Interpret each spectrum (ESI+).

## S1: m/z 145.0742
91.054 (22) [C7H7+] 117.058 (8) 118.065 (24) [C8H8N+] 128.049 (31) [C9H6N+] 145.075 (100) [C9H9N2+ precursor]
Likely formula C9H8N2 ([M+H]+, ion C9H9N2+). RT = 3.8 min.
Candidates for C9H8N2 [M+H]+, with the chance of each: 3-Aminoquinoline, Nc1cnc2ccccc2c1 0.15; 5-aminoisoquinoline, Nc1cccc2cnccc12 0.09; other 0.76

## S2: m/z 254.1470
110.060 (7) [C6H8NO+] 120.042 (4) 136.087 (5) [C7H10N3+] 137.108 (6) [C8H13N2+] 138.055 (7) [C7H8NO2+] 149.095 (11) [C10H13O+] 150.066 (10) [C7H8N3O+] 150.101 (5) [C8H12N3+] 151.109 (5) 152.117 (5)
164.118 (42) [C9H14N3+] 165.123 (9) 166.134 (5) [C9H16N3+] 190.134 (11) [C11H16N3+] 192.150 (9) [C11H18N3+] 208.144 (12) [C11H18N3O+] 209.107 (6) 210.122 (19) [C10H16N3O2+] 210.159 (6) [C11H20N3O+] 236.139 (4) [C12H18N3O2+]
252.134 (7) 252.170 (10) 254.150 (100) [C12H20N3O3+ precursor]
Likely formula C12H19N3O3 ([M+H]+, ion C12H20N3O3+). RT = 4.7 min

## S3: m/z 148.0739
77.039 (13) [C6H5+] 91.054 (7) [C7H7+] 92.049 (5) [C6H6N+] 103.054 (17) [C8H7+] 106.065 (16) [C7H8N+] 118.065 (12) [C8H8N+] 120.080 (10) [C8H10N+] 130.065 (100) [C9H8N+] 131.068 (14) 146.060 (37)
148.075 (89) [C9H10NO+ precursor]
The ion is C9H10NO+. RT = 4.8 min

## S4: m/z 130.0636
77.039 (16) [C6H5+] 103.054 (22) [C8H7+] 128.049 (3) 130.064 (100) [C9H8N+ precursor]
The ion is C9H8N+. RT = 5.0 min

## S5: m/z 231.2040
70.066 (43) [C4H8N+] 88.076 (15) [C4H10NO+] 114.055 (5) [C5H8NO2+] 130.064 (6) 184.169 (82) [C11H22NO+] 185.172 (7) 213.196 (100) [C12H25N2O+] 214.180 (18) [C12H24NO2+] 214.197 (17) 231.206 (33) [C12H27N2O2+ precursor]
Likely formula C12H26N2O2 ([M+H]+, ion C12H27N2O2+). RT = 5.3 min

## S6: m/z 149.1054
80.049 (6) [C5H6N+] 107.061 (5) [C6H7N2+] 119.061 (5) [C7H7N2+] 121.077 (4) [C7H9N2+] 133.076 (39) [C8H9N2+] 134.083 (22) 135.089 (7) 147.091 (10) 149.107 (100) [C9H13N2+ precursor]
Likely formula C9H12N2 ([M+H]+, ion C9H13N2+). Class: Diazines. RT = 5.4 min

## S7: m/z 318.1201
130.065 (2) [C9H8N+] 144.080 (3) [C10H10N+] 154.066 (2) [C11H8N+] 171.091 (18) [C11H11N2+] 172.094 (2) 181.076 (5) [C12H9N2+] 182.083 (14) 232.100 (2) 233.106 (1) [C16H13N2+] 272.118 (3) [C18H14N3+]
273.125 (3) 274.133 (3) [C18H16N3+] 275.136 (1) 318.123 (100) [C19H16N3O2+ precursor]
The ion is C19H16N3O2+. RT = 5.8 min

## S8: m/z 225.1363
86.096 (6) [C5H12N+] 177.140 (4) 182.084 (93) 183.088 (18) 225.138 (100) [C15H17N2+ precursor]
Likely formula C15H16N2 ([M+H]+, ion C15H17N2+). RT = 6.0 min.
Candidates for C15H16N2 [M+H]+, with the chance of each: 1-(2-methylpropyl)-9H-pyrido[3,4-b]indole, CC(C)Cc1nccc2c1[nH]c1ccccc12 0.30; 1-butyl-9H-pyrido[3,4-b]indole, CCCCc1nccc2c1[nH]c1ccccc12 0.16; Marinoquinoline B, CC(C)Cc1nc2ccccc2c2cc[nH]c12 0.04; other 0.50

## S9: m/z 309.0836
111.091 (7) 122.084 (15) 123.090 (10) 125.006 (5) 139.087 (49) 140.089 (6) 153.138 (6) 164.132 (9) 165.138 (10) 180.078 (5)
181.133 (13) 205.075 (9) [C14H9N2+] 206.084 (29) 207.090 (12) [C14H11N2+] 217.076 (5) [C15H9N2+] 221.070 (4) 234.078 (8) 235.086 (14) [C15H11N2O+] 263.081 (100) [C16H11N2O2+] 264.084 (19)
281.092 (7) [C16H13N2O3+] 291.076 (28) [C17H11N2O3+] 292.079 (6) 307.147 (57) 309.086 (81) [C17H13N2O4+ precursor]
Likely formula C17H12N2O4 ([M+H]+, ion C17H13N2O4+). Class: Harmala alkaloids. RT = 6.5 min.
Candidates for C17H12N2O4 [M+H]+, with the chance of each: Flazin, O=C(O)c1cc2c([nH]c3ccccc32)c(-c2ccc(CO)o2)n1 0.47; Chaetominedione, O=c1[nH]c(=O)c(-c2ccc(CO)o2)c2[nH]c3ccccc3cc1-2 0.10; O=C1c2ccncc2-c2[nH]c(=O)c3cc(CO)c(CO)cc3c21 0.07; O=C1c2ncccc2-c2[nH]c(=O)c3cc(CO)c(CO)cc3c21 0.05; other 0.31

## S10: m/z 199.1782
67.055 (2) 70.066 (2) 71.086 (2) 72.081 (3) 84.081 (100) [C5H10N+] 85.084 (7) 98.061 (3) 99.081 (4) [C6H11O+] 101.107 (55) [C5H13N2+] 102.110 (3)
116.107 (14) [C6H14NO+] 139.123 (9) [C8H15N2+] 165.138 (2) 181.169 (18) [C11H21N2+] 182.153 (15) [C11H20NO+] 197.128 (7) 197.159 (3) 199.180 (88) [C11H23N2O+ precursor]
Likely formula C11H22N2O ([M+H]+, ion C11H23N2O+). RT = 6.7 min

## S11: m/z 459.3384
86.060 (54) [C4H8NO+] 87.044 (3) 87.063 (3) 104.071 (16) [C4H10NO2+] 127.112 (6) [C8H15O+] 144.045 (3) 230.175 (100) [C12H24NO3+] 231.178 (12)
The ion is C24H47N2O6+. Class: Carboxylic acids and derivatives. RT = 7.3 min

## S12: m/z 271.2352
72.045 (2) 86.097 (63) [C5H12N+] 87.100 (3) 100.075 (6) [C5H10NO+] 111.985 (6) 127.112 (4) [C8H15O+] 128.106 (42) [C7H14NO+] 129.995 (3) 143.059 (3) 144.044 (31)
144.138 (3) 145.048 (2) 145.133 (100) [C7H17N2O+] 146.137 (9) 212.200 (11) [C13H26NO+] 213.203 (2) 229.227 (7) [C13H29N2O+] 253.228 (3) 271.237 (96) [C15H31N2O2+ precursor]
Likely formula C15H30N2O2 ([M+H]+, ion C15H31N2O2+). RT = 7.6 min.
Candidates for C15H30N2O2 [M+H]+, with the chance of each: CCCCCCCC(=O)NCCCCCNC(C)=O (in silico) 0.20; other 0.80

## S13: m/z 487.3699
100.076 (100) [C5H10NO+] 101.079 (6) 118.086 (10) [C5H12NO2+] 127.111 (2) 244.190 (91) [C13H26NO3+] 245.193 (12) 266.172 (8)
The ion is C26H51N2O6+. RT = 7.6 min

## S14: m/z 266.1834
95.061 (4) [C5H7N2+] 120.081 (3) [C8H10N+] 121.076 (3) [C7H9N2+] 122.082 (3) 125.107 (4) [C7H13N2+] 130.065 (4) [C9H8N+] 136.087 (11) [C7H10N3+] 137.106 (12) [C8H13N2+] 138.113 (4) 150.102 (2) [C8H12N3+]
151.110 (13) 152.118 (20) [C8H14N3+] 153.121 (2) 162.104 (2) 163.111 (3) [C11H15O+] 164.118 (12) [C9H14N3+] 165.123 (2) 176.118 (4) [C10H14N3+] 177.126 (4) 178.134 (10) [C10H16N3+]
179.141 (2) 195.112 (3) [C10H15N2O2+] 205.158 (5) 207.173 (3) 220.181 (54) [C13H22N3+] 221.184 (9) 222.196 (10) [C13H24N3+] 266.186 (100) [C14H24N3O2+ precursor]
Likely formula C14H23N3O2 ([M+H]+, ion C14H24N3O2+). Class: Carboxylic acids and derivatives. RT = 8.0 min

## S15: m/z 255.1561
93.070 (2) 95.085 (5) [C7H11+] 100.077 (3) 107.086 (8) [C8H11+] 109.101 (18) [C8H13+] 111.080 (8) [C7H11O+] 123.116 (3) 125.097 (6) [C8H13O+] 135.081 (6) [C9H11O+] 137.096 (7) [C9H13O+]
139.074 (7) [C8H11O2+] 149.132 (12) [C11H17+] 151.148 (9) [C11H19+] 162.055 (3) 167.143 (7) [C11H19O+] 191.143 (4) [C13H19O+] 193.158 (4) 195.138 (100) [C12H19O2+] 196.141 (9) 255.159 (20) [C14H23O4+ precursor]
The ion is C14H23O4+. RT = 8.3 min

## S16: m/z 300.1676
70.065 (4) [C4H8N+] 112.076 (5) [C6H10NO+] 129.100 (3) 130.064 (5) [C9H8N+] 136.099 (14) 137.104 (7) 144.044 (5) [C9H6NO+] 150.102 (3) [C8H12N3+] 151.086 (4) [C8H11N2O+] 152.118 (23) [C8H14N3+]
162.103 (8) [C9H12N3+] 163.110 (8) 165.125 (5) 168.089 (10) 191.105 (12) 254.165 (47) [C16H20N3+] 255.169 (9) 256.180 (5) [C16H22N3+] 283.239 (8) 300.171 (100) [C17H22N3O2+ precursor]
Likely formula C17H21N3O2 ([M+H]+, ion C17H22N3O2+). Class: Carboxylic acids and derivatives. RT = 8.3 min

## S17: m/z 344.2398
79.055 (6) [C6H7+] 81.069 (8) [C6H9+] 82.064 (5) [C5H8N+] 83.086 (6) [C6H11+] 86.060 (11) [C4H8NO+] 86.097 (5) [C5H12N+] 93.070 (9) [C7H9+] 94.064 (5) [C6H8N+] 95.085 (17) [C7H11+] 107.086 (5) [C8H11+]
109.101 (6) [C8H13+] 110.060 (18) [C6H8NO+] 111.080 (6) [C7H11O+] 119.049 (11) [C8H7O+] 121.101 (8) [C9H13+] 238.216 (16) [C15H28NO+] 248.200 (30) [C16H26NO+] 249.185 (13) [C16H25O2+] 266.211 (100) [C16H28NO2+] 267.214 (15)
283.105 (7) 284.222 (35) [C16H30NO3+] 290.212 (7) [C18H28NO2+] 308.221 (84) [C18H30NO3+] 309.226 (13) 326.232 (32) [C18H32NO4+]
The ion is C18H34NO5+. RT = 8.6 min

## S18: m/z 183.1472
109.101 (5) [C8H13+] 111.091 (5) [C6H11N2+] 127.112 (100) [C8H15O+] 128.117 (7) 134.082 (5) 141.080 (6) 149.107 (32) [C9H13N2+] 150.085 (10) 150.109 (5) 156.138 (12) [C9H18NO+]
159.091 (6) 164.130 (14) 168.096 (9) 181.133 (50) 183.149 (43) [C10H19N2O+ precursor]
Likely formula C10H18N2O ([M+H]+, ion C10H19N2O+). RT = 8.7 min.
Candidates for C10H18N2O [M+H]+, with the chance of each: N-(cyanomethyl)octanamide, CCCCCCCC(=O)NCC#N 0.55; other 0.45

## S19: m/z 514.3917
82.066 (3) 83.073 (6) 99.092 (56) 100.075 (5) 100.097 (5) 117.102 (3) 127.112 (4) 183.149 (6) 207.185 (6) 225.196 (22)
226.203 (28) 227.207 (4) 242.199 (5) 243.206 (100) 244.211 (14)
Unassigned. RT = 8.8 min

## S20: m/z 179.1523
107.061 (4) [C6H7N2+] 111.092 (4) [C6H11N2+] 121.076 (67) [C7H9N2+] 122.082 (16) 133.076 (4) 136.099 (19) 137.107 (15) [C8H13N2+] 147.092 (13) 148.097 (5) 149.107 (24) [C9H13N2+]
163.122 (3) [C10H15N2+] 164.131 (13) 177.139 (20) 179.154 (100) [C11H19N2+ precursor]
Likely formula C11H18N2 ([M+H]+, ion C11H19N2+). RT = 8.8 min

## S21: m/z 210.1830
70.065 (10) [C4H8N+] 81.070 (3) 86.097 (14) [C5H12N+] 97.101 (4) 98.060 (7) [C5H8NO+] 124.100 (3) 125.096 (100) [C8H13O+] 126.100 (7) 138.128 (4) 142.123 (10) [C8H16NO+]
154.073 (4) 154.123 (7) [C9H16NO+] 167.153 (4) 169.076 (4) 183.148 (4) 193.169 (3) 208.168 (4) 208.189 (4) 210.185 (56) [C13H24NO+ precursor]
Likely formula C13H23NO ([M+H]+, ion C13H24NO+). RT = 9.0 min.
Candidates for C13H23NO [M+H]+, with the chance of each: CC=CCCNC(=O)C1C(C)(C)C1(C)C 0.21; other 0.79

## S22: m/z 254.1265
143.061 (10) [C9H7N2+] 167.059 (4) [C11H7N2+] 184.086 (5) [C11H10N3+] 194.083 (5) 209.108 (10) [C14H13N2+] 210.105 (4) 221.095 (8) 226.135 (2) [C14H16N3+] 236.118 (10) [C15H14N3+] 237.121 (2)
239.105 (5) 254.128 (100) [C15H16N3O+ precursor]
Likely formula C15H15N3O ([M+H]+, ion C15H16N3O+). RT = 9.0 min

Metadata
Organism: Burkholderia
Mass spectrometer: impact
Run details: strain: Burkholderia cenocepacia K56-2; extract: ethyl acetate; medium: LB; time: 48 h
Data set: Burkholderia trimethoprim LB
